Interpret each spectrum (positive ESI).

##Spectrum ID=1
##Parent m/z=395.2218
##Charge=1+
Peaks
• 395.222  47% <precursor>
• 377.211  7% <C25H29O3+ (loss of H2O)>
• 363.196  5% <C24H27O3+ (loss of CH4O)>
• 360.226  4%
• 345.186  2%
• 293.116  3%
• 259.096  10% <C15H15O4+ (loss of C10H16)>
• 243.103  2%
• 241.086  37% <C15H13O3+ (loss of C10H18O)>
• 227.070  100% <C14H11O3+ (loss of C11H20O)>
• 225.165  2%
• 223.149  3%
• 213.091  50% <C14H13O2+ (loss of C11H18O2)>
• 199.075  20% <C13H11O2+ (loss of C12H20O2)>
• 198.067  2%
• 185.097  4%
• 181.065  4%
• 167.086  4%
• 167.071  3%
• 155.086  2%
• 153.070  3%
• 153.055  3%
• 151.039  6% <C8H7O3+>
• 141.070  4%
• 135.117  2%
• 123.117  3%
• 121.101  3%
• 119.085  3%
• 115.087  4%
• 109.101  3%
• 107.086  3%
• 105.070  2%
• 95.086  4%
• 93.070  2%
• 91.054  3%
• 81.070  5% <C6H9+>
Interpretation: Composition C25H31O4+; not identified further. (p = 0.99). Retention 5.3 min.

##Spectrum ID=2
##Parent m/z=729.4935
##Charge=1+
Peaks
• 729.492  12% <precursor>
• 701.497  3%
• 684.471  4%
• 616.407  25% <C33H54N5O6+ (loss of C6H11NO)>
• 600.506  5%
• 588.414  18%
• 571.388  17%
• 566.430  3%
• 521.403  4%
• 503.325  34% <C27H43N4O5+>
• 475.327  10%
• 465.475  3%
• 458.300  17%
• 453.344  12% <C24H45N4O4+>
• 425.349  11% <C23H45N4O3+>
• 408.323  11% <C23H42N3O3+>
• 390.239  45% <C21H32N3O4+>
• 345.219  25% <C20H29N2O3+>
• 340.261  45% <C18H34N3O3+>
• 317.223  28% <C19H29N2O2+>
• 295.238  30% <C17H31N2O2+>
• 277.155  75% <C15H21N2O3+>
• 267.243  31% <C16H31N2O+>
• 259.106  3%
• 249.160  73% <C14H21N2O2+>
• 241.191  5% <C13H25N2O2+>
• 227.176  100% <C12H23N2O2+>
• 213.196  3%
• 204.138  11% <C13H18NO+>
• 199.181  67% <C11H23N2O+>
• 154.159  15% <C10H20N+>
• 136.076  54% <C8H10NO+>
• 107.086  3%
• 100.112  4% <C6H14N+>
• 95.086  4% <C7H11+>
• 86.097  94% <C5H12N+>
Interpretation: Likely formula C39H64N6O7 ([M+H]+, ion C39H65N6O7+). Likely class: Carboxylic acids and derivatives. (p = 0.98). Retention 5.1 min.

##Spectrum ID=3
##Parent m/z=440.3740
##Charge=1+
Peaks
• 440.374  100% <precursor>
• 422.363  29% <C26H48NO3+ (loss of H2O)>
• 404.353  16% <C26H46NO2+ (loss of 2 H2O)>
• 356.280  9% <C20H38NO4+ (loss of C6H12)>
• 348.326  6% <C23H42NO+ (loss of C3H8O3)>
• 342.264  1%
• 340.302  1%
• 338.269  3% <C20H36NO3+ (loss of C6H14O)>
• 330.316  5% <C23H40N+ (loss of C3H10O4)>
• 322.274  1%
• 264.232  2% <C17H30NO+ (loss of C9H20O3)>
• 170.118  7% <C9H16NO2+>
• 166.159  2% <C11H20N+>
• 156.102  1% <C8H14NO2+>
• 152.107  3% <C9H14NO+>
• 135.117  1%
• 124.112  2% <C8H14N+>
• 123.117  1%
• 121.101  1%
• 109.101  2% <C8H13+>
• 107.086  1% <C8H11+>
• 98.096  1%
• 96.081  1% <C6H10N+>
• 95.086  3% <C7H11+>
• 93.070  1%
• 83.086  2% <C6H11+>
• 81.070  1%
Interpretation: Composition C26H50NO4+; not identified further. (p = 0.97). Retention 5.2 min.

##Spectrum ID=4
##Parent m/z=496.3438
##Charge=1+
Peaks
• 496.340  21% <precursor>
• 478.330  7% <C24H49NO6P+ (loss of H2O)>
• 325.216  5%
• 299.257  7%
• 275.200  3%
• 243.102  3%
• 229.086  3%
• 217.086  8%
• 184.074  100% <C5H15NO4P+>
• 147.117  3%
• 135.117  3%
• 125.000  8% <C2H6O4P+>
• 109.101  4%
• 107.085  3%
• 105.070  3%
• 104.107  83% <C5H14NO+>
• 95.086  5%
• 86.097  20% <C5H12N+>
• 81.070  3%
Interpretation: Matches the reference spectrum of LPC 16:0: C24H51NO7P, ion [M]+. Retention 5.1 min.

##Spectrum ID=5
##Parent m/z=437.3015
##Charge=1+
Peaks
• 419.296  10% <C29H39O2+ (loss of H2O)>
• 261.186  11% <C17H25O2+ (loss of C12H16O)>
• 247.169  14% <C16H23O2+ (loss of C13H18O)>
• 243.174  8% <C17H23O+ (loss of C12H18O2)>
• 229.159  8% <C16H21O+>
• 215.180  10% <C16H23+>
• 213.164  8% <C16H21+>
• 203.180  21% <C15H23+>
• 201.164  29% <C15H21+>
• 199.148  8% <C15H19+>
• 189.164  14% <C14H21+>
• 187.148  10% <C14H19+>
• 175.148  16% <C13H19+>
• 175.112  22% <C12H15O+>
• 173.133  12% <C13H17+>
• 171.117  7% <C13H15+>
• 161.133  15% <C12H17+>
• 161.096  8% <C11H13O+>
• 159.117  20% <C12H15+>
• 157.101  8% <C12H13+>
• 149.132  15% <C11H17+>
• 149.096  13% <C10H13O+>
• 147.117  15% <C11H15+>
• 145.101  20% <C11H13+>
• 135.117  10% <C10H15+>
• 135.081  100% <C9H11O+>
• 133.102  19% <C10H13+>
• 123.117  8% <C9H15+>
• 121.101  18% <C9H13+>
• 119.086  18% <C9H11+>
• 109.102  16% <C8H13+>
• 107.086  18% <C8H11+>
• 105.070  13% <C8H9+>
• 95.086  26% <C7H11+>
• 93.070  12% <C7H9+>
• 81.070  17% <C6H9+>
Interpretation: Composition C29H41O3+; not identified further. (p = 0.98). Retention 5.1 min.

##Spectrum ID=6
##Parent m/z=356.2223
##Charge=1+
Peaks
• 356.222  90% <precursor>
• 338.212  11% <C22H28NO2+ (loss of H2O)>
• 268.133  5% <C17H18NO2+ (loss of C5H12O)>
• 242.118  11% <C15H16NO2+ (loss of C7H14O)>
• 240.102  2%
• 228.102  7% <C14H14NO2+ (loss of C8H16O)>
• 214.086  7% <C13H12NO2+ (loss of C9H18O)>
• 200.071  100% <C12H10NO2+ (loss of C10H20O)>
• 177.091  14% <C11H13O2+ (loss of C11H17NO)>
Interpretation: Composition C22H30NO3+; not identified further. (p = 1.00). Retention 5.3 min.

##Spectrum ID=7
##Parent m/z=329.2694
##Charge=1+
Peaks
• 314.078  51%
• 311.233  8%
• 311.199  22%
• 297.241  11%
• 283.206  8%
• 283.172  8%
• 279.232  100% <C18H31O2+ (loss of CH6O2)>
• 269.189  31%
• 264.873  11%
• 261.222  24% <C18H29O+ (loss of CH8O3)>
• 243.211  13% <C18H27+ (loss of CH10O4)>
• 173.132  8% <C13H17+ (loss of C6H20O4)>
• 173.095  7%
• 169.102  7%
• 161.132  11% <C12H17+ (loss of C7H20O4)>
• 159.117  12% <C12H15+ (loss of C7H22O4)>
• 149.132  9% <C11H17+ (loss of C8H20O4)>
• 147.117  11% <C11H15+ (loss of C8H22O4)>
• 145.101  10% <C11H13+ (loss of C8H24O4)>
• 137.133  9% <C10H17+ (loss of C9H20O4)>
• 135.117  22% <C10H15+ (loss of C9H22O4)>
• 133.101  22% <C10H13+ (loss of C9H24O4)>
• 131.085  11% <C10H11+ (loss of C9H26O4)>
• 123.117  27% <C9H15+>
• 123.080  7% <C8H11O+>
• 121.101  28% <C9H13+>
• 119.086  8% <C9H11+>
• 113.060  13%
• 109.101  64% <C8H13+>
• 107.085  35% <C8H11+>
• 105.070  11% <C8H9+>
• 97.065  7% <C6H9O+>
• 95.086  89% <C7H11+>
• 93.070  28% <C7H9+>
• 83.086  10% <C6H11+>
• 81.070  85% <C6H9+>
Interpretation: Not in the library, but it fragments like 8-hydroxy-8-(3-octyloxiran-2-yl)octanoic acid (CCCCCCCCC1OC1C(O)CCCCCCC(=O)O) offset by +14.0157 = +CH2. Ion C19H37O4+, neutral C19H36O4. Treat the relationship as a lead only. Retention 5.2 min.

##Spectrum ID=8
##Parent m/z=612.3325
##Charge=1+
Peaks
• 577.298  22% <C38H41O5+ (loss of H2O + NH3)>
• 559.285  100% <C38H39O4+ (loss of 2 H2O + NH3)>
• 517.234  4%
• 488.218  3%
• 487.524  4%
• 449.248  4%
• 395.201  13% <C28H27O2+>
• 385.181  16% <C26H25O3+>
• 383.165  15% <C26H23O3+>
• 295.132  3%
• 279.138  16% <C19H19O2+>
• 277.122  4%
• 263.143  6% <C19H19O+>
• 262.134  3%
• 261.127  4%
• 253.085  3%
• 249.125  3%
• 237.092  5% <C16H13O2+>
• 227.072  4%
• 223.076  6% <C15H11O2+>
• 221.096  5% <C16H13O+>
• 211.076  6% <C14H11O2+>
• 207.082  4%
• 197.061  4% <C13H9O2+>
• 187.112  25% <C13H15O+>
• 171.118  3%
• 161.095  4%
• 157.101  3%
• 149.060  4%
• 147.081  6% <C10H11O+>
• 145.101  3%
• 145.065  4% <C10H9O+>
• 133.065  23% <C9H9O+>
• 123.044  15% <C7H7O2+>
• 121.101  4%
• 107.049  21% <C7H7O+>
Interpretation: Likely formula C38H42O6 ([M+NH4]+, ion C38H46NO6+). (p = 0.93). Retention 5.1 min.

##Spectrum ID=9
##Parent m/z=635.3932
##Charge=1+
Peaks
• 453.336  13% <C30H45O3+ (loss of C9H10O4)>
• 435.324  7% <C30H43O2+>
• 407.330  21% <C29H43O+>
• 389.321  7% <C29H41+>
• 219.175  10% <C15H23O+>
• 215.180  12% <C16H23+>
• 213.164  11% <C16H21+>
• 205.159  7% <C14H21O+>
• 203.180  11% <C15H23+>
• 201.164  27% <C15H21+>
• 199.148  6% <C15H19+>
• 191.179  9% <C14H23+>
• 189.164  17% <C14H21+>
• 187.148  27% <C14H19+>
• 177.164  9% <C13H21+>
• 175.148  11% <C13H19+>
• 173.133  10% <C13H17+>
• 165.055  10% <C9H9O3+>
• 163.148  6% <C12H19+>
• 161.133  10% <C12H17+>
• 159.117  15% <C12H15+>
• 147.117  8% <C11H15+>
• 147.044  100% <C9H7O2+>
• 145.101  12% <C11H13+>
• 135.117  6% <C10H15+>
• 133.101  9% <C10H13+>
• 121.101  11% <C9H13+>
• 119.086  15% <C9H11+>
• 119.049  8% <C8H7O+>
• 109.101  9% <C8H13+>
• 107.085  11% <C8H11+>
• 105.070  7% <C8H9+>
• 95.086  12% <C7H11+>
• 93.070  6% <C7H9+>
• 91.054  6% <C7H7+>
• 81.070  6% <C6H9+>
Interpretation: Likely formula C39H54O7 ([M+H]+, ion C39H55O7+). (p = 0.97). Retention 5.2 min.

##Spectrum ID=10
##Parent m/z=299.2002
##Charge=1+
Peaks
• 299.200  53% <precursor>
• 257.154  18% <C17H21O2+ (loss of C3H6)>
• 253.195  3%
• 243.138  10% <C16H19O2+ (loss of C4H8)>
• 229.123  100% <C15H17O2+ (loss of C5H10)>
• 201.091  4% <C13H13O2+ (loss of C7H14)>
• 195.065  3%
• 187.076  16% <C12H11O2+ (loss of C8H16)>
• 83.086  25% <C6H11+>
Interpretation: Composition C20H27O2+; not identified further. (p = 1.00). Retention 5.1 min.

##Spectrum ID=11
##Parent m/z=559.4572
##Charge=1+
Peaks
• 505.425  34% <C32H57O4+ (loss of 3 H2O)>
• 487.415  60% <C32H55O3+ (loss of H8O4)>
• 469.402  19% <C32H53O2+ (loss of H10O5)>
• 271.227  25% <C16H31O3+>
• 253.217  90% <C16H29O2+>
• 235.206  100% <C16H27O+>
• 217.196  98% <C16H25+>
• 179.143  10% <C12H19O+>
• 175.148  13% <C13H19+>
• 165.128  13% <C11H17O+>
• 161.133  37% <C12H17+>
• 153.127  16% <C10H17O+>
• 151.148  17% <C11H19+>
• 151.112  15% <C10H15O+>
• 149.133  22% <C11H17+>
• 147.117  33% <C11H15+>
• 139.112  17% <C9H15O+>
• 137.133  13% <C10H17+>
• 135.117  72% <C10H15+>
• 133.101  37% <C10H13+>
• 125.097  12% <C8H13O+>
• 123.117  31% <C9H15+>
• 121.101  80% <C9H13+>
• 119.085  23% <C9H11+>
• 111.117  26% <C8H15+>
• 109.101  46% <C8H13+>
• 107.086  38% <C8H11+>
• 105.070  15% <C8H9+>
• 97.101  58% <C7H13+>
• 97.065  11% <C6H9O+>
• 95.086  80% <C7H11+>
• 93.070  31% <C7H9+>
• 91.054  12% <C7H7+>
• 83.086  41% <C6H11+>
• 81.070  80% <C6H9+>
• 79.054  19% <C6H7+>
Interpretation: Likely formula C32H62O7 ([M+H]+, ion C32H63O7+). (p = 0.94). Retention 5.2 min.
Ranked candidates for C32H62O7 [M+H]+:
O=C(O)CCCCCCCCC(O)CCCCCCOC(=O)CCCCCCCCC(O)CCCCCCO (0.17)
O=C(O)CCCCCCCCC(CCCCCCO)OC(=O)CCCCCCCCC(O)CCCCCCO (0.06)
none of these (0.77)

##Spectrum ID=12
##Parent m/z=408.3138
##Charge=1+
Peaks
• 373.273  3%
• 314.120  6%
• 309.176  2%
• 273.258  9% <C20H33+ (loss of C5H5N5)>
• 217.195  4%
• 203.179  3%
• 191.180  9% <C14H23+>
• 189.164  3%
• 177.165  8% <C13H21+>
• 163.148  26% <C12H19+>
• 161.133  3%
• 159.117  2%
• 149.132  16% <C11H17+>
• 147.117  3%
• 136.062  100% <C5H6N5+>
• 135.117  7% <C10H15+>
• 123.117  4%
• 121.101  14% <C9H13+>
• 111.117  2%
• 109.101  16% <C8H13+>
• 107.086  11% <C8H11+>
• 105.070  4%
• 95.086  16% <C7H11+>
• 93.070  4% <C7H9+>
• 83.086  4% <C6H11+>
• 81.070  15% <C6H9+>
• 79.055  3%
Interpretation: Likely formula C25H37N5 ([M+H]+, ion C25H38N5+). (p = 0.87). Retention 5.2 min.
Ranked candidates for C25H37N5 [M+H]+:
C=C1CCC2C(C)(C)CCCC2(C)C1CCC(C)=CCn1cnc2ncnc(N)c21 (in silico) (0.07)
CC(C)=CCCC(C)=CCCC(C)=CCCC(C)=CCn1cnc2ncnc(N)c21 (0.05)
CC(=CCn1cnc2ncnc(N)c21)CCC1(C)C(C)CCC2(C)C(C)=CCCC21 (in silico) (0.04)
CC(=CCn1cnc2ncnc(N)c21)CCC1(C)C2=CCCC(C)(C)C2CCC1C (in silico) (0.03)
none of these (0.81)

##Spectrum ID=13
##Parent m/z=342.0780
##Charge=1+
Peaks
• 342.078  97% <precursor>
• 259.028  2%
• 204.982  11% <C8H7Cl2O2+ (loss of C7H11N3)>
• 186.971  10% <C8H5Cl2O+ (loss of C7H13N3O)>
• 172.956  2%
• 158.977  100% <C7H5Cl2+ (loss of C8H13N3O2)>
Interpretation: Propiconazole, CCCC1COC(Cn2cncn2)(c2ccc(Cl)cc2Cl)O1; C15H17Cl2N3O2, [M+H]+. No standard was run. Likely class: Benzene and substituted derivatives. (p = 0.95). Retention 5.0 min.
Ranked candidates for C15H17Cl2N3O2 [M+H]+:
Propiconazole, CCCC1COC(Cn2cncn2)(c2ccc(Cl)cc2Cl)O1 (0.95)
none of these (0.05)

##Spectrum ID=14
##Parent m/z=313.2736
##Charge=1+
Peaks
• 313.273  78% <precursor>
• 295.170  11%
• 281.247  13% <C18H33O2+ (loss of CH4O)>
• 263.237  52% <C18H31O+ (loss of CH6O2)>
• 245.227  43% <C18H29+ (loss of CH8O3)>
• 193.159  11%
• 189.164  15%
• 175.148  18%
• 165.128  12% <C11H17O+ (loss of C8H20O2)>
• 163.149  25% <C12H19+ (loss of C7H18O3)>
• 161.133  24% <C12H17+ (loss of C7H20O3)>
• 151.112  11% <C10H15O+ (loss of C9H22O2)>
• 149.133  43% <C11H17+ (loss of C8H20O3)>
• 147.117  28% <C11H15+ (loss of C8H22O3)>
• 139.112  12% <C9H15O+ (loss of C10H22O2)>
• 137.132  12% <C10H17+ (loss of C9H20O3)>
• 137.096  11% <C9H13O+ (loss of C10H24O2)>
• 135.117  44% <C10H15+ (loss of C9H22O3)>
• 133.101  36% <C10H13+ (loss of C9H24O3)>
• 123.117  30% <C9H15+ (loss of C10H22O3)>
• 121.101  48% <C9H13+ (loss of C10H24O3)>
• 119.086  22% <C9H11+ (loss of C10H26O3)>
• 111.117  35% <C8H15+>
• 111.081  13% <C7H11O+>
• 109.101  72% <C8H13+>
• 107.086  37% <C8H11+>
• 105.070  16% <C8H9+>
• 97.101  91% <C7H13+>
• 97.065  21% <C6H9O+>
• 95.086  100% <C7H11+>
• 93.070  31% <C7H9+>
• 91.054  19% <C7H7+>
• 85.101  12% <C6H13+>
• 83.086  100% <C6H11+>
• 81.070  87% <C6H9+>
• 79.055  17% <C6H7+>
Interpretation: Composition C19H37O3+; not identified further. (p = 0.99). Retention 5.1 min.

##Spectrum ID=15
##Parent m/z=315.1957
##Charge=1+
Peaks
• 315.196  100% <precursor>
• 297.185  21% <C20H25O2+ (loss of H2O)>
• 287.201  8% <C19H27O2+ (loss of CO)>
• 283.059  3%
• 279.175  3% <C20H23O+ (loss of 2 H2O)>
• 269.190  21% <C19H25O+ (loss of CH2O2)>
• 259.133  4% <C16H19O3+ (loss of C4H8)>
• 255.175  3% <C18H23O+ (loss of C2H4O2)>
• 255.138  11% <C17H19O2+ (loss of C3H8O)>
• 251.180  3% <C19H23+ (loss of CH2O2 + H2O)>
• 247.133  7% <C15H19O3+ (loss of C5H8)>
• 245.117  5% <C15H17O3+ (loss of C5H10)>
• 241.196  3% <C18H25+ (loss of C2H2O3)>
• 241.123  28% <C16H17O2+ (loss of C4H10O)>
• 237.128  4% <C17H17O+ (loss of C3H10O2)>
• 231.102  3% <C14H15O3+ (loss of C6H12)>
• 229.123  8% <C15H17O2+ (loss of C5H10O)>
• 227.143  11% <C16H19O+ (loss of C4H8O2)>
• 219.102  10% <C13H15O3+ (loss of C7H12)>
• 215.108  3% <C14H15O2+ (loss of C6H12O)>
• 213.128  7% <C15H17O+ (loss of C5H10O2)>
• 203.107  3% <C13H15O2+ (loss of C7H12O)>
• 201.127  6% <C14H17O+ (loss of C6H10O2)>
• 199.111  4% <C14H15O+ (loss of C6H12O2)>
• 199.076  3% <C13H11O2+ (loss of C7H16O)>
• 187.112  21% <C13H15O+ (loss of C7H12O2)>
• 173.133  3% <C13H17+ (loss of C7H10O3)>
• 171.081  4% <C12H11O+ (loss of C8H16O2)>
• 159.081  3% <C11H11O+ (loss of C9H16O2)>
• 149.060  5% <C9H9O2+ (loss of C11H18O)>
• 147.081  3% <C10H11O+ (loss of C10H16O2)>
• 109.101  5% <C8H13+>
• 107.086  3% <C8H11+>
• 95.086  5% <C7H11+>
• 83.086  3% <C6H11+>
• 81.070  3% <C6H9+>
Interpretation: Composition C20H27O3+; not identified further. (p = 1.00). Retention 5.1 min.

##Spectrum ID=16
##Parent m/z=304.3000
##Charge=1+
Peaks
• 304.300  100% <precursor>
• 212.237  25% <C14H30N+ (loss of C7H8)>
• 91.054  45% <C7H7+>
Interpretation: Composition C21H38N+; not identified further. (p = 1.00). Retention 5.2 min.

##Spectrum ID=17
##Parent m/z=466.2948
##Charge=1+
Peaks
• 345.937  5%
• 325.274  100% <C20H37O3+ (loss of C2H8NO4P)>
• 312.261  8%
• 311.259  40% <C19H35O3+ (loss of C3H10NO4P)>
• 187.150  5% <C14H19+>
• 168.079  9% <C5H15NO3P+>
• 149.133  7% <C11H17+>
• 149.096  4% <C10H13O+>
• 138.169  4%
• 135.117  6% <C10H15+>
• 123.117  5% <C9H15+>
• 121.101  5% <C9H13+>
• 119.086  6% <C9H11+>
• 111.081  7% <C7H11O+>
• 109.101  10% <C8H13+>
• 108.090  5%
• 107.086  10% <C8H11+>
• 102.083  5%
• 97.101  8% <C7H13+>
• 95.086  24% <C7H11+>
• 93.070  10% <C7H9+>
• 83.086  21% <C6H11+>
• 81.070  19% <C6H9+>
Interpretation: Lipid: LPE 17:1 (C22H44NO7P, [M+H]+). Retention 5.0 min.

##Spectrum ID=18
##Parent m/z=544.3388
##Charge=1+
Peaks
• 544.340  16% <precursor>
• 526.329  7% <C28H49NO6P+ (loss of H2O)>
• 184.074  100% <C5H15NO4P+>
• 125.000  9% <C2H6O4P+>
• 104.107  84% <C5H14NO+>
• 86.097  20% <C5H12N+>
Interpretation: Lipid: LPC 20:4 (C28H50NO7P, [M+H]+). Retention 5.0 min.

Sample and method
Organisms in the study include: Pseudomonas, Bacillus, Melon
MS platform: Q Exactive
Study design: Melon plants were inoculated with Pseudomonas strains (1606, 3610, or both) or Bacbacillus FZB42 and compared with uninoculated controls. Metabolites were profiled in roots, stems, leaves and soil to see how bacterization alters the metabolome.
This injection: material: soil; treatment: Pseudomonas 1606
Dataset: bacterized plants
